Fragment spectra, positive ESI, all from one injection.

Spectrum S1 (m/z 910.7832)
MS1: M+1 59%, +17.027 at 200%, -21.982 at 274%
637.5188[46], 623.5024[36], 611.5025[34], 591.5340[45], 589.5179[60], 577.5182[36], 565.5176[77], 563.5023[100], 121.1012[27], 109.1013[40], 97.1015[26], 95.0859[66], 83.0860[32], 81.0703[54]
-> C58H104NO6+; most likely C58H100O6 as [M+NH4]+. No structure assigned. Class: Glycerolipids. Estimated probability 0.99. RT 983 s. Collision energy 25.
Annotated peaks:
  637.5188 C42H69O4+
  623.5024 C41H67O4+
  611.5025 C40H67O4+
  591.5340 C38H71O4+
  589.5179 C38H69O4+
  577.5182 C37H69O4+
  565.5176 C36H69O4+
  563.5023 C36H67O4+
  121.1012 C9H13+
  109.1013 C8H13+
  97.1015 C7H13+
  95.0859 C7H11+
  83.0860 C6H11+
  81.0703 C6H9+

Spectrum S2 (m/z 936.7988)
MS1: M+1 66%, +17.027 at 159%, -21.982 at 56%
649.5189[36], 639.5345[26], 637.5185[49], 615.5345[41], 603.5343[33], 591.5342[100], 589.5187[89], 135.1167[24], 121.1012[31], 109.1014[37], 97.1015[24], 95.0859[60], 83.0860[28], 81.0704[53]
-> Lipid: TG 57:7 (C60H102O6, [M+NH4]+). RT 984 s. Collision energy 25.
Annotated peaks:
  649.5189 C43H69O4+
  639.5345 C42H71O4+
  637.5185 C42H69O4+
  615.5345 C40H71O4+
  603.5343 C39H71O4+
  591.5342 C38H71O4+
  589.5187 C38H69O4+
  135.1167 C10H15+
  121.1012 C9H13+
  109.1014 C8H13+
  97.1015 C7H13+
  95.0859 C7H11+
  83.0860 C6H11+
  81.0704 C6H9+

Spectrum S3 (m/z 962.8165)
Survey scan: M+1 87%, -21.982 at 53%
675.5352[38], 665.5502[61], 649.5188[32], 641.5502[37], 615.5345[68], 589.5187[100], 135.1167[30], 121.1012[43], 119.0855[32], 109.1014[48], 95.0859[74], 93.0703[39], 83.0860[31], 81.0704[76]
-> Lipid: TG 59:8 (C62H104O6, [M+NH4]+). RT 983 s. Collision energy 25.
Annotated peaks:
  675.5352 C45H71O4+
  665.5502 C44H73O4+
  649.5188 C43H69O4+
  641.5502 C42H73O4+
  615.5345 C40H71O4+
  589.5187 C38H69O4+
  135.1167 C10H15+
  121.1012 C9H13+
  119.0855 C9H11+
  109.1014 C8H13+
  95.0859 C7H11+
  93.0703 C7H9+
  83.0860 C6H11+
  81.0704 C6H9+

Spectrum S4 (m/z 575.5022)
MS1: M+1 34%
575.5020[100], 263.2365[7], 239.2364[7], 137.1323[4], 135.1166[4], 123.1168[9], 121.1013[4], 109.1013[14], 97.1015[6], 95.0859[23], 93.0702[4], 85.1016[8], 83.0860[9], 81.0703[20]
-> Composition C37H67O4+; not identified further. Class: Glycerolipids. Estimated probability 1.00. RT 983 s. Collision energy 25.
Annotated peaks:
  575.5020 C37H67O4+ precursor
  263.2365 C18H31O+
  239.2364 C16H31O+
  137.1323 C10H17+
  135.1166 C10H15+
  123.1168 C9H15+
  121.1013 C9H13+
  109.1013 C8H13+
  97.1015 C7H13+
  95.0859 C7H11+
  93.0702 C7H9+
  85.1016 C6H13+
  83.0860 C6H11+
  81.0703 C6H9+

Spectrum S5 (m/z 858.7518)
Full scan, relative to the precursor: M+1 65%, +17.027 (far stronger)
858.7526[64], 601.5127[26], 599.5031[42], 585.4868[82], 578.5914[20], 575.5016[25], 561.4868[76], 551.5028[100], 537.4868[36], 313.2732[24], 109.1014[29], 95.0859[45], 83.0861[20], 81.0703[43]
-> triacylglycerol; TG 51:4; C54H96O6; [M+NH4]+. RT 982 s. Collision energy 25.
Annotated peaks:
  858.7526 C54H100NO6+ precursor
  599.5031 C39H67O4+
  585.4868 C38H65O4+
  561.4868 C36H65O4+
  551.5028 C35H67O4+
  537.4868 C34H65O4+
  313.2732 C19H37O3+
  109.1014 C8H13+
  95.0859 C7H11+
  83.0861 C6H11+
  81.0703 C6H9+

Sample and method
Instrument: Thermo Q Exactive Plus Orbitrap
Sample metadata: run type: pooled QC; method: positive mode, reversed phase C18; material: Liver; chromatography: Reversed phase; ACQUITY UPLC CSH C18 (100 x 2.1mm,1.7um)
Title: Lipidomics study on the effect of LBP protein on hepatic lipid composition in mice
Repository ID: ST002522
